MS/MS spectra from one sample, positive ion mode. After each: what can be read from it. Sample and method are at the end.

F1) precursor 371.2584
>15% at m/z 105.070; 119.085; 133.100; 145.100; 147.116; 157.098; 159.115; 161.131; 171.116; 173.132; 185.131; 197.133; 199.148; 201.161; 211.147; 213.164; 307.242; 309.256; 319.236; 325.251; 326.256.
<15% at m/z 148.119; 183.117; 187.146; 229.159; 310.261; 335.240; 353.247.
Composition C24H35O3+; not identified further. Elutes at 7.9 min.
Assigned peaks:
105.070 C8H9+
119.085 C9H11+
133.100 C10H13+
145.100 C11H13+
147.116 C11H15+
161.131 C12H17+
171.116 C13H15+
173.132 C13H17+
183.117 C14H15+
185.131 C14H17+
199.148 C15H19+
211.147 C16H19+
213.164 C16H21+
307.242 C23H31+ (loss of CH2O2 + H2O)
309.256 C23H33+ (loss of CH2O3)
325.251 C23H33O+ (loss of CH2O2)
353.247 C24H33O2+ (loss of H2O)

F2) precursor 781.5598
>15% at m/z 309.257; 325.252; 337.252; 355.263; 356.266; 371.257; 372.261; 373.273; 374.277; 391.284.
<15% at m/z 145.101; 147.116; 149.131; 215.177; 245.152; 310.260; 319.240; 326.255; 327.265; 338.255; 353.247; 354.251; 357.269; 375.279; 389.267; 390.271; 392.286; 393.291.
Composition C48H77O8+; not identified further. Class: Steroids and steroid derivatives. Elutes at 7.9 min.
Assigned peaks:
245.152 C16H21O2+
309.257 C23H33+
325.252 C23H33O+
337.252 C24H33O+
353.247 C24H33O2+
355.263 C24H35O2+
371.257 C24H35O3+
373.273 C24H37O3+
389.267 C24H37O4+
391.284 C24H39O4+

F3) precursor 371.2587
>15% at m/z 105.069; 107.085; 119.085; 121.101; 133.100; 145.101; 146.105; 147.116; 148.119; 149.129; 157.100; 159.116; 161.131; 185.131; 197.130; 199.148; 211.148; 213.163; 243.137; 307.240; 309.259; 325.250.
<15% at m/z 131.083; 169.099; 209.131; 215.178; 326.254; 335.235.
Composition C24H35O3+; not identified further. Class: Steroids and steroid derivatives. Elutes at 7.9 min.
Assigned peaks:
105.069 C8H9+
107.085 C8H11+
119.085 C9H11+
121.101 C9H13+
133.100 C10H13+
145.101 C11H13+
147.116 C11H15+
157.100 C12H13+
159.116 C12H15+
161.131 C12H17+
185.131 C14H17+
197.130 C15H17+
199.148 C15H19+
209.131 C16H17+
211.148 C16H19+
213.163 C16H21+
215.178 C16H23+
243.137 C16H19O2+
307.240 C23H31+ (loss of CH2O2 + H2O)
325.250 C23H33O+ (loss of CH2O2)
335.235 C24H31O+ (loss of 2 H2O)

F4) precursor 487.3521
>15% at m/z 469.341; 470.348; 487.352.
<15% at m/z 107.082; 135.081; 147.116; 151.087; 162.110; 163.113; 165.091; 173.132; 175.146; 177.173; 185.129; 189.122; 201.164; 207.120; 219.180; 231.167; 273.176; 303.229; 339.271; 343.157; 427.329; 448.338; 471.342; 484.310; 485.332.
Composition C29H47N2O4+; not identified further. Elutes at 8.0 min.
Assigned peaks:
147.116 C11H15+
165.091 C10H13O2+
173.132 C13H17+
189.122 C8H17N2O3+
201.164 C15H21+
303.229 C20H31O2+
427.329 C27H43N2O2+ (loss of C2H4O2)
448.338 C27H46NO4+ (loss of C2HN)
469.341 C29H45N2O3+ (loss of H2O)
470.348 C29H46N2O3+•
487.352 precursor

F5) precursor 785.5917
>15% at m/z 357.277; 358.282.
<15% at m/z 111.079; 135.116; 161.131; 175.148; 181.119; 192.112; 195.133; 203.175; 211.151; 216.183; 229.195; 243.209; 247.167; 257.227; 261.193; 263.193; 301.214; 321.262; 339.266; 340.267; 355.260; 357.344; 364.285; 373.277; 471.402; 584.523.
Composition C48H81O8+; not identified further. Elutes at 8.2 min.
Assigned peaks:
135.116 C10H15+
161.131 C12H17+
247.167 C16H23O2+
321.262 C17H37O5+
339.266 C24H35O+
357.277 C24H37O2+

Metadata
The study covers: Homo sapiens, Rattus norvegicus
Instrument: maXis
Preparation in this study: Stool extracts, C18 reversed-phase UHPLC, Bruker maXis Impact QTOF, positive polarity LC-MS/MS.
Sample metadata: material: stool; method: C18 RP-UHPLC, positive mode, Bruker maXis Impact
Study: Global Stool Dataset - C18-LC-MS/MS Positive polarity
Keywords: Stool
